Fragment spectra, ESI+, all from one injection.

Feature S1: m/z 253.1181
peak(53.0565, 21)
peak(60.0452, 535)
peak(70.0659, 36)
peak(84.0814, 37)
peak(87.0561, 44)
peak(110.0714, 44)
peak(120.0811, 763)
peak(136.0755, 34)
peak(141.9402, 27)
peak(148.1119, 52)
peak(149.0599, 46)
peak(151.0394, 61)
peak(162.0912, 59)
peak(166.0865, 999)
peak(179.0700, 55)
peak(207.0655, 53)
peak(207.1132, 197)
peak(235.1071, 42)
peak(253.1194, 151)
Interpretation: [M+H]+ of C12H16N2O4: Ser-phe, NC(CO)C(=O)NC(Cc1ccccc1)C(=O)O, or an isomer much like it. Likely class: Carboxylic acids and derivatives. (p = 0.93). Observed at 42 s.
Peaks: 253.1194 precursor | 207.1132 C11H15N2O2+ loss of CH2O2 | 207.0655 C11H11O4+ loss of CH6N2 | 179.0700 C10H11O3+ loss of C2H6N2O | 166.0865 C9H12NO2+ loss of C3H5NO2 | 162.0912 C10H12NO+ loss of C2H5NO3 | 151.0394 C8H7O3+ | 149.0599 C9H9O2+ | 148.1119 C10H14N+ | 120.0811 C8H10N+ | 87.0561 C3H7N2O+ | 60.0452 C2H6NO+
Ranked candidates for C12H16N2O4 [M+H]+: Ser-phe, NC(CO)C(=O)NC(Cc1ccccc1)C(=O)O: 0.93 | other: 0.07

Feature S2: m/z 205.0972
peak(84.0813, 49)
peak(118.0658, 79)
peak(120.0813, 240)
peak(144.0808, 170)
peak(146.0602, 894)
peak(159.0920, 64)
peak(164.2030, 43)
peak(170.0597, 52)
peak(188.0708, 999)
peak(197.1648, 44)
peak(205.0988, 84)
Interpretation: Level 2: Tryptophan | C11H12N2O2 | [M+H]+ | NC(Cc1c[nH]c2ccccc12)C(=O)O Could also be O=C(O)CNCc1c[nH]c2ccccc12. (Indoles and derivatives). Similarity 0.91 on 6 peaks. Observed at 46 s.
Peaks: 205.0988 precursor | 188.0708 C11H10NO2+ loss of NH3 | 170.0597 C11H8NO+ loss of H2O + NH3 | 159.0920 C10H11N2+ loss of CH2O2 | 146.0602 C9H8NO+ loss of C2H5NO | 144.0808 C10H10N+ loss of CH3NO2 | 118.0658 C8H8N+ loss of C3H5NO2

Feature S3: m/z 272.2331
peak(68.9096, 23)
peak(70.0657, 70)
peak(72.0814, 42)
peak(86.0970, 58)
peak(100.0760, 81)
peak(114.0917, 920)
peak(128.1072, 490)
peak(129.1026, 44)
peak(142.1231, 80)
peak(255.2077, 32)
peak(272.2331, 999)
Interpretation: The ion is C14H30N3O2+. (p = 0.98). Observed at 47 s.
Peaks: 272.2331 precursor | 142.1231 C8H16NO+ | 129.1026 C6H13N2O+ | 128.1072 C7H14NO+ | 114.0917 C6H12NO+ | 100.0760 C5H10NO+ | 86.0970 C5H12N+ | 72.0814 C4H10N+ | 70.0657 C4H8N+

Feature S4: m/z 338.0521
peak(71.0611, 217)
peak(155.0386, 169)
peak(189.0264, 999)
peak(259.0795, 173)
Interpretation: famotidine, NC(N)=Nc1nc(CSCCC(N)=NS(N)(=O)=O)cs1; C8H15N7O2S3, [M+H]+. No standard was run. Likely class: Azoles. (p = 0.95). Observed at 49 s.
Peaks: 259.0795 C8H15N6S2+ from *N=C(N)CCSCc1csc(N=C(N)N)n1 | 189.0264 C5H9N4S2+ from *SCc1csc(N=C(N)N)n1 | 155.0386 C5H7N4S+ from *Cc1csc(N=C(N)N)n1 | 71.0611 C3H7N2+
Ranked candidates for C8H15N7O2S3 [M+H]+: famotidine, NC(N)=Nc1nc(CSCCC(N)=NS(N)(=O)=O)cs1: 0.95 | other: 0.05

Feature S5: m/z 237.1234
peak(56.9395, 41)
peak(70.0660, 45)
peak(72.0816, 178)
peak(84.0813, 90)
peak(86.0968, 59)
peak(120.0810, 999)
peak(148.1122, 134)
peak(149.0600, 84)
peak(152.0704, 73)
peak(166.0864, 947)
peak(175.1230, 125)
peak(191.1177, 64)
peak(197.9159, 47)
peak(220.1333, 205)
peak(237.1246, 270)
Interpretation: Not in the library, but it fragments like Glycyl-L-phenylalanine (NCC(=O)NC(Cc1ccccc1)C(=O)O) offset by +14.0157 = +CH2. (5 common, 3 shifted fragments) That gives C12H16N2O3 ([M+H]+). Treat the relationship as a lead only. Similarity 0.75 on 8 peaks. Observed at 50 s.
Peaks: 237.1246 precursor | 191.1177 C11H15N2O+ loss of CH2O2 | 166.0864 C9H12NO2+ loss of C3H5NO | 149.0600 C9H9O2+ loss of C3H8N2O | 120.0810 C8H10N+ | 86.0968 C5H12N+ | 84.0813 C5H10N+ | 72.0816 C4H10N+ | 70.0660 C4H8N+

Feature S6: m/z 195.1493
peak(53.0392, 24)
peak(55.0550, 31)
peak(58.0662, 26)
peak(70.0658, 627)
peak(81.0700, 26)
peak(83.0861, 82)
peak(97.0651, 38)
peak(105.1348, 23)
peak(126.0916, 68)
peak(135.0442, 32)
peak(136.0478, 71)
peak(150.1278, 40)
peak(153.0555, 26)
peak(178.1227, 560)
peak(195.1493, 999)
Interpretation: The ion is C11H19N2O+. (p = 0.99). Observed at 59 s.
Peaks: 195.1493 precursor | 178.1227 C11H16NO+ loss of NH3 | 150.1278 C10H16N+ loss of CH3NO | 126.0916 C7H12NO+ loss of C4H7N | 97.0651 C6H9O+ loss of C5H10N2 | 83.0861 C6H11+ | 81.0700 C6H9+ | 70.0658 C4H8N+ | 58.0662 C3H8N+ | 55.0550 C4H7+

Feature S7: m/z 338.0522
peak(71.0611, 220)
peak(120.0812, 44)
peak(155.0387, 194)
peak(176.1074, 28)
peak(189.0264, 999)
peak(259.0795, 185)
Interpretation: famotidine, NC(N)=Nc1nc(CSCCC(N)=NS(N)(=O)=O)cs1; C8H15N7O2S3, [M+H]+. No standard was run. Likely class: Azoles. (p = 0.94). Observed at 65 s.
Peaks: 259.0795 C8H15N6S2+ from *N=C(N)CCSCc1csc(N=C(N)N)n1 | 189.0264 C5H9N4S2+ from *SCc1csc(N=C(N)N)n1 | 155.0387 C5H7N4S+ from *Cc1csc(N=C(N)N)n1 | 71.0611 C3H7N2+
Ranked candidates for C8H15N7O2S3 [M+H]+: famotidine, NC(N)=Nc1nc(CSCCC(N)=NS(N)(=O)=O)cs1: 0.94 | other: 0.06

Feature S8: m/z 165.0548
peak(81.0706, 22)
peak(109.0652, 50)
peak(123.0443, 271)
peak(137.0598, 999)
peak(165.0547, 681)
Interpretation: The ion is C9H9O3+. (p = 1.00). Observed at 77 s.
Peaks: 165.0547 precursor | 137.0598 C8H9O2+ loss of CO | 123.0443 C7H7O2+ loss of C2H2O | 109.0652 C7H9O+ loss of C2O2

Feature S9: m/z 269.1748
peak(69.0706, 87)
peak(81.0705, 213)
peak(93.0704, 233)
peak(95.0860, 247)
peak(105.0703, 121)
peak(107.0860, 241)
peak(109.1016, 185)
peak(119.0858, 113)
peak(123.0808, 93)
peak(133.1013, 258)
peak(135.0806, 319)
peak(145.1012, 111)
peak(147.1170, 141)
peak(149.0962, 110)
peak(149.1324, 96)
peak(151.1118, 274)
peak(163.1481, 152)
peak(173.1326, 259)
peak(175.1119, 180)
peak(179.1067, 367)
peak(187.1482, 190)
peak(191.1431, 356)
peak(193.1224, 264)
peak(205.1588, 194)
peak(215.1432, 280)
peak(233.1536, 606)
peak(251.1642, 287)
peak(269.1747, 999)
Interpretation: C15H25O4+; most likely C15H24O4 as [M+H]+. No structure assigned. (p = 0.89). Observed at 134 s.
Peaks: 269.1747 precursor | 251.1642 C15H23O3+ loss of H2O | 233.1536 C15H21O2+ loss of 2 H2O | 215.1432 C15H19O+ loss of 3 H2O | 205.1588 C14H21O+ loss of CH2O2 + H2O | 193.1224 C12H17O2+ loss of C3H8O2 | 191.1431 C13H19O+ loss of C2H6O3 | 187.1482 C14H19+ loss of CH6O4 | 179.1067 C11H15O2+ loss of C4H10O2 | 175.1119 C12H15O+ loss of C3H10O3 | 173.1326 C13H17+ loss of C2H8O4 | 163.1481 C12H19+ | 151.1118 C10H15O+ | 149.1324 C11H17+ | 149.0962 C10H13O+ | 147.1170 C11H15+ | 145.1012 C11H13+ | 135.0806 C9H11O+ | 133.1013 C10H13+ | 123.0808 C8H11O+ | 119.0858 C9H11+ | 109.1016 C8H13+ | 107.0860 C8H11+ | 105.0703 C8H9+ | 95.0860 C7H11+ | 93.0704 C7H9+ | 81.0705 C6H9+ | 69.0706 C5H9+
Ranked candidates for C15H24O4 [M+H]+: Deoxydihydro-artemisinin, CC1CCC2C(C)C(O)OC3OC4(C)CCC1C32O4: 0.10 | CC1CCC2C(C)COC3OC4(C)CCC1C32OO4: 0.03 | other: 0.87

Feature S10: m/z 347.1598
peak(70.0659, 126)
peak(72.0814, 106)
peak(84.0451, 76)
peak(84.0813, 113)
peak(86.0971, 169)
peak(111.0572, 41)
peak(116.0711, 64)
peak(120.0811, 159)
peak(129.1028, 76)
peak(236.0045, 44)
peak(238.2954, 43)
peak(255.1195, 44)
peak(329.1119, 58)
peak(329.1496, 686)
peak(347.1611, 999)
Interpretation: Tentative composition C18H23N2O5+. (p = 0.63). Observed at 137 s.
Peaks: 347.1611 precursor | 329.1496 C18H21N2O4+ loss of H2O | 129.1028 C6H13N2O+ | 120.0811 C8H10N+ | 116.0711 C5H10NO2+ | 86.0971 C5H12N+ | 84.0813 C5H10N+ | 84.0451 C4H6NO+ | 72.0814 C4H10N+ | 70.0659 C4H8N+

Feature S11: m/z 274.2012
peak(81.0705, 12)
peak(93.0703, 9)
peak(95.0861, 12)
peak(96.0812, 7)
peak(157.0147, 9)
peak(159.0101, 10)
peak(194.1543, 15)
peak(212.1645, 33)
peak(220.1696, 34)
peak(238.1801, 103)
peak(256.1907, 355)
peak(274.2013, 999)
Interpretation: C14H28NO4+; most likely C14H27NO4 as [M+H]+. No structure assigned. (p = 0.95). Observed at 142 s.
Peaks: 274.2013 precursor | 256.1907 C14H26NO3+ loss of H2O | 238.1801 C14H24NO2+ loss of 2 H2O | 220.1696 C14H22NO+ loss of 3 H2O | 212.1645 C12H22NO2+ loss of C2H6O2 | 194.1543 C12H20NO+ loss of C2H8O3

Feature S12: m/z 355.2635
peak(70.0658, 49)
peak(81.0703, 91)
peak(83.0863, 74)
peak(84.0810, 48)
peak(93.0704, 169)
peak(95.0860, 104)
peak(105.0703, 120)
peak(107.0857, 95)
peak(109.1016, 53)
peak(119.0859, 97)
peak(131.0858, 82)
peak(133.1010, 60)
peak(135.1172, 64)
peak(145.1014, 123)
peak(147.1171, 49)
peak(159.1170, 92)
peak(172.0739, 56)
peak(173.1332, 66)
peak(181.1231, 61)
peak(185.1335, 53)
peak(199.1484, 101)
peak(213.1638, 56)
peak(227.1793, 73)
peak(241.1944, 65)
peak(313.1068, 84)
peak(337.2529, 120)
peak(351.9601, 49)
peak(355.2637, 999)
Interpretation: Formula only (level 4): ion C24H35O2+; adduct uncertain. Observed at 200 s.
Peaks: 355.2637 precursor | 337.2529 C24H33O+ loss of H2O | 227.1793 C17H23+ | 213.1638 C16H21+ | 199.1484 C15H19+ | 185.1335 C14H17+ | 181.1231 C11H17O2+ | 173.1332 C13H17+ | 159.1170 C12H15+ | 147.1171 C11H15+ | 145.1014 C11H13+ | 135.1172 C10H15+ | 133.1010 C10H13+ | 131.0858 C10H11+ | 119.0859 C9H11+ | 109.1016 C8H13+ | 107.0857 C8H11+ | 105.0703 C8H9+ | 95.0860 C7H11+ | 93.0704 C7H9+ | 83.0863 C6H11+ | 81.0703 C6H9+

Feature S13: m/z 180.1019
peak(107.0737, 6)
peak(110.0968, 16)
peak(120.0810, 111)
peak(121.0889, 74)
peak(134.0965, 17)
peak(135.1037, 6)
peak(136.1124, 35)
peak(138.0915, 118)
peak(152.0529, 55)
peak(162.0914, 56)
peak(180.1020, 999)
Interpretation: The ion is C10H14NO2+. (p = 0.99). Observed at 210 s.
Peaks: 180.1020 precursor | 162.0914 C10H12NO+ loss of H2O | 138.0915 C8H12NO+ loss of C2H2O | 136.1124 C9H14N+ loss of CO2 | 134.0965 C9H12N+ loss of CH2O2 | 121.0889 C8H11N+• | 120.0810 C8H10N+ loss of C2H4O2 | 110.0968 C7H12N+ loss of C3H2O2

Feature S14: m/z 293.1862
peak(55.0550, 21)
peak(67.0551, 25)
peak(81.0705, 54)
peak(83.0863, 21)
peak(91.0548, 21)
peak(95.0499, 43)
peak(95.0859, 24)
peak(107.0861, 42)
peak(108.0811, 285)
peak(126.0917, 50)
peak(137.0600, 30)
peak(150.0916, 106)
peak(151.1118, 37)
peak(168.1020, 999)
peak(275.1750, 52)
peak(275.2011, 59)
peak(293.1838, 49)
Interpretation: The ion is C16H25N2O3+. (p = 0.98). Observed at 242 s.
Peaks: 293.1838 precursor | 275.1750 C16H23N2O2+ loss of H2O | 168.1020 C9H14NO2+ | 150.0916 C9H12NO+ | 126.0917 C7H12NO+ | 108.0811 C7H10N+ | 107.0861 C8H11+ | 95.0499 C6H7O+ | 81.0705 C6H9+

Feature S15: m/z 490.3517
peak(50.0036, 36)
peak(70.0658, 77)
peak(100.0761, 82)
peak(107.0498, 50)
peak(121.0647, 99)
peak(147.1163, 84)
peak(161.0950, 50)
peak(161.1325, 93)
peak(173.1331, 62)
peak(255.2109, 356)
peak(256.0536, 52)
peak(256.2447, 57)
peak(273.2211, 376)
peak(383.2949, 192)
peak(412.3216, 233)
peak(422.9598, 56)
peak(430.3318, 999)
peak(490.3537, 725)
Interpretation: C29H48NO5+; most likely C29H47NO5 as [M+H]+. No structure assigned. Likely class: Steroids and steroid derivatives. (p = 0.91). Observed at 244 s.
Peaks: 490.3537 precursor | 430.3318 C27H44NO3+ loss of C2H4O2 | 412.3216 C27H42NO2+ loss of C2H6O3 | 383.2949 C26H39O2+ | 273.2211 C19H29O+ | 255.2109 C19H27+ | 173.1331 C13H17+ | 161.1325 C12H17+ | 147.1163 C11H15+ | 121.0647 C8H9O+ | 107.0498 C7H7O+ | 100.0761 C5H10NO+ | 70.0658 C4H8N+
Ranked candidates for C29H47NO5 [M+H]+: CC(=O)OC1CC(CO)CNC12OC1CC3C4CCC5CC(O)CCC5(C)C4CCC3(C)C1C2C (in silico): 0.17 | other: 0.83

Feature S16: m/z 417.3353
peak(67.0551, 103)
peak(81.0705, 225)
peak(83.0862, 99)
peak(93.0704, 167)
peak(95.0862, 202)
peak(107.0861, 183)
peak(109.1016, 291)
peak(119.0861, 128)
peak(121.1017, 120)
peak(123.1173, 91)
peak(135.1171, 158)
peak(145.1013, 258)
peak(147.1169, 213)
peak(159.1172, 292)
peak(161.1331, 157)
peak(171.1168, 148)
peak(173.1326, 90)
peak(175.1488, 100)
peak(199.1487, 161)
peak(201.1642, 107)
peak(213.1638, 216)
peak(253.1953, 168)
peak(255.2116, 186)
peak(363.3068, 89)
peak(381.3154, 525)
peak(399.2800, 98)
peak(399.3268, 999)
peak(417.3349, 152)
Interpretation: The ion is C27H45O3+. Likely class: Steroids and steroid derivatives. (p = 1.00). Observed at 259 s.
Peaks: 417.3349 precursor | 399.3268 C27H43O2+ loss of H2O | 381.3154 C27H41O+ loss of 2 H2O | 363.3068 C27H39+ loss of 3 H2O | 255.2116 C19H27+ | 213.1638 C16H21+ | 201.1642 C15H21+ | 199.1487 C15H19+ | 175.1488 C13H19+ | 173.1326 C13H17+ | 171.1168 C13H15+ | 161.1331 C12H17+ | 159.1172 C12H15+ | 147.1169 C11H15+ | 145.1013 C11H13+ | 135.1171 C10H15+ | 123.1173 C9H15+ | 121.1017 C9H13+ | 119.0861 C9H11+ | 109.1016 C8H13+ | 107.0861 C8H11+ | 95.0862 C7H11+ | 93.0704 C7H9+ | 83.0862 C6H11+ | 81.0705 C6H9+ | 67.0551 C5H7+

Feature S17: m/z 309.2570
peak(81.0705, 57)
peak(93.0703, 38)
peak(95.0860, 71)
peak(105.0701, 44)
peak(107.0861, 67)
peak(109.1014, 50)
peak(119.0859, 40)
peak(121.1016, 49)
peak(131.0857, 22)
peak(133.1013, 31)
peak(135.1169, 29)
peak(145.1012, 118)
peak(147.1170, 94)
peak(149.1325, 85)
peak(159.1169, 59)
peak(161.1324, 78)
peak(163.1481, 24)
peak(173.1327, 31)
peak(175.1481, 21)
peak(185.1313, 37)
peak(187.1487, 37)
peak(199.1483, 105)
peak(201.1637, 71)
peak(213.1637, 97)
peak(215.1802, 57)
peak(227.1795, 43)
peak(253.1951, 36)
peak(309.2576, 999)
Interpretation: The ion is C23H33+. This ion alone may not settle the call. (p = 0.92). Observed at 268 s.
Peaks: 309.2576 precursor | 253.1951 C19H25+ loss of C4H8 | 227.1795 C17H23+ loss of C6H10 | 215.1802 C16H23+ loss of C7H10 | 213.1637 C16H21+ loss of C7H12 | 201.1637 C15H21+ | 199.1483 C15H19+ | 187.1487 C14H19+ | 175.1481 C13H19+ | 173.1327 C13H17+ | 163.1481 C12H19+ | 161.1324 C12H17+ | 159.1169 C12H15+ | 149.1325 C11H17+ | 147.1170 C11H15+ | 145.1012 C11H13+ | 135.1169 C10H15+ | 133.1013 C10H13+ | 131.0857 C10H11+ | 121.1016 C9H13+ | 119.0859 C9H11+ | 109.1014 C8H13+ | 107.0861 C8H11+ | 105.0701 C8H9+ | 95.0860 C7H11+ | 93.0703 C7H9+ | 81.0705 C6H9+

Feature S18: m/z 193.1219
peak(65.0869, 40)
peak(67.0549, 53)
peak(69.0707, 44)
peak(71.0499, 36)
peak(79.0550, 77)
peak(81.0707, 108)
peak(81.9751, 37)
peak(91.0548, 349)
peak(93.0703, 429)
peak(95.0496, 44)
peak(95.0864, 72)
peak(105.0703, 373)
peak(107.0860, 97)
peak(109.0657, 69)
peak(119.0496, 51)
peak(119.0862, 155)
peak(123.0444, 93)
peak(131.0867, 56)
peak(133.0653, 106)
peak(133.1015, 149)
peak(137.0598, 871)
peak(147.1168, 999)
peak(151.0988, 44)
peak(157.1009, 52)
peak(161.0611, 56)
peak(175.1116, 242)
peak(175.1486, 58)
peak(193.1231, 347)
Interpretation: The ion is C12H17O2+. (p = 0.99). Observed at 269 s.
Peaks: 193.1231 precursor | 175.1116 C12H15O+ loss of H2O | 157.1009 C12H13+ loss of 2 H2O | 147.1168 C11H15+ loss of CH2O2 | 137.0598 C8H9O2+ loss of C4H8 | 133.1015 C10H13+ loss of C2H4O2 | 133.0653 C9H9O+ loss of C3H8O | 131.0867 C10H11+ loss of C2H6O2 | 123.0444 C7H7O2+ loss of C5H10 | 119.0862 C9H11+ loss of C3H6O2 | 119.0496 C8H7O+ loss of C4H10O | 109.0657 C7H9O+ loss of C5H8O | 107.0860 C8H11+ loss of C4H6O2 | 105.0703 C8H9+ loss of C4H8O2 | 95.0864 C7H11+ loss of C5H6O2 | 95.0496 C6H7O+ loss of C6H10O | 93.0703 C7H9+ | 91.0548 C7H7+ | 81.0707 C6H9+ | 79.0550 C6H7+ | 69.0707 C5H9+ | 67.0549 C5H7+

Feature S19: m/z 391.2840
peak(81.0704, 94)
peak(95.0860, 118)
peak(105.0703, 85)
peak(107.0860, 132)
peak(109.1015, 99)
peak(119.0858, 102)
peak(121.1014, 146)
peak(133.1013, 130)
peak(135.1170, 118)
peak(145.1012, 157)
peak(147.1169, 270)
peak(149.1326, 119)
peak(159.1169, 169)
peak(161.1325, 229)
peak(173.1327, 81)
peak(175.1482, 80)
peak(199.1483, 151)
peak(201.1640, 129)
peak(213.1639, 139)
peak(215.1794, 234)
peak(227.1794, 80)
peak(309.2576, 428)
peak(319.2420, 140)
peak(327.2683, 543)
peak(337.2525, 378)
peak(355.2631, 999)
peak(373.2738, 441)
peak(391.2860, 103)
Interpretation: Putatively 12-Ketolithocholic acid (C24H38O4, [M+H]+): CC(CCC(=O)O)C1CCC2C3CCC4CC(O)CCC4(C)C3CC(=O)C12C. Class: Lipids and lipid-like molecules > Steroids and steroid derivatives. Observed at 271 s.
Peaks: 391.2860 precursor | 373.2738 C24H37O3+ loss of H2O | 355.2631 C24H35O2+ loss of 2 H2O | 337.2525 C24H33O+ loss of 3 H2O | 327.2683 C23H35O+ loss of CH2O2 + H2O | 319.2420 C24H31+ loss of H8O4 | 309.2576 C23H33+ loss of CH6O4 | 227.1794 C17H23+ | 215.1794 C16H23+ | 213.1639 C16H21+ | 201.1640 C15H21+ | 199.1483 C15H19+ | 175.1482 C13H19+ | 173.1327 C13H17+ | 161.1325 C12H17+ | 159.1169 C12H15+ | 149.1326 C11H17+ | 147.1169 C11H15+ | 145.1012 C11H13+ | 135.1170 C10H15+ | 133.1013 C10H13+ | 121.1014 C9H13+ | 119.0858 C9H11+ | 109.1015 C8H13+ | 107.0860 C8H11+ | 105.0703 C8H9+ | 95.0860 C7H11+

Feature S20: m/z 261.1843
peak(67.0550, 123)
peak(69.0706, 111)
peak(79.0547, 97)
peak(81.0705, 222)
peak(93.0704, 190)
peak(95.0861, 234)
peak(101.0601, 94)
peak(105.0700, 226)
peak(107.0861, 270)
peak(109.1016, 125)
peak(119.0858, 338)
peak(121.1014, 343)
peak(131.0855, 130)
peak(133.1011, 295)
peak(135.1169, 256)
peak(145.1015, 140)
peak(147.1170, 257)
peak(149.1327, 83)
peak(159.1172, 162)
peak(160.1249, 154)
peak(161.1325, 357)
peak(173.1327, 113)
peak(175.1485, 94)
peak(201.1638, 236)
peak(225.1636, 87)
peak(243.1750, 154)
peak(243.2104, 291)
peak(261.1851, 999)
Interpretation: The ion is C17H25O2+. (p = 1.00). Observed at 272 s.
Peaks: 261.1851 precursor | 243.1750 C17H23O+ loss of H2O | 225.1636 C17H21+ loss of 2 H2O | 201.1638 C15H21+ loss of C2H4O2 | 175.1485 C13H19+ loss of C4H6O2 | 173.1327 C13H17+ loss of C4H8O2 | 161.1325 C12H17+ | 160.1249 C12H16+• | 159.1172 C12H15+ | 149.1327 C11H17+ | 147.1170 C11H15+ | 145.1015 C11H13+ | 135.1169 C10H15+ | 133.1011 C10H13+ | 131.0855 C10H11+ | 121.1014 C9H13+ | 119.0858 C9H11+ | 109.1016 C8H13+ | 107.0861 C8H11+ | 105.0700 C8H9+ | 101.0601 C5H9O2+ | 95.0861 C7H11+ | 93.0704 C7H9+ | 81.0705 C6H9+ | 79.0547 C6H7+ | 69.0706 C5H9+ | 67.0550 C5H7+

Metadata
Organism: Homo sapiens
Instrument: Q Exactive
Study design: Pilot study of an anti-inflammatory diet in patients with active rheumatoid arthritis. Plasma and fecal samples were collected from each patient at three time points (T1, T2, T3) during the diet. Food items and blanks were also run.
Sample: method: C18 reverse phase, ESI positive, Q Exactive; time: visit T3; clinical group: rheumatoid arthritis; treatment: anti-inflammatory diet; extract: methanol-water (1:1); material: feces
Title: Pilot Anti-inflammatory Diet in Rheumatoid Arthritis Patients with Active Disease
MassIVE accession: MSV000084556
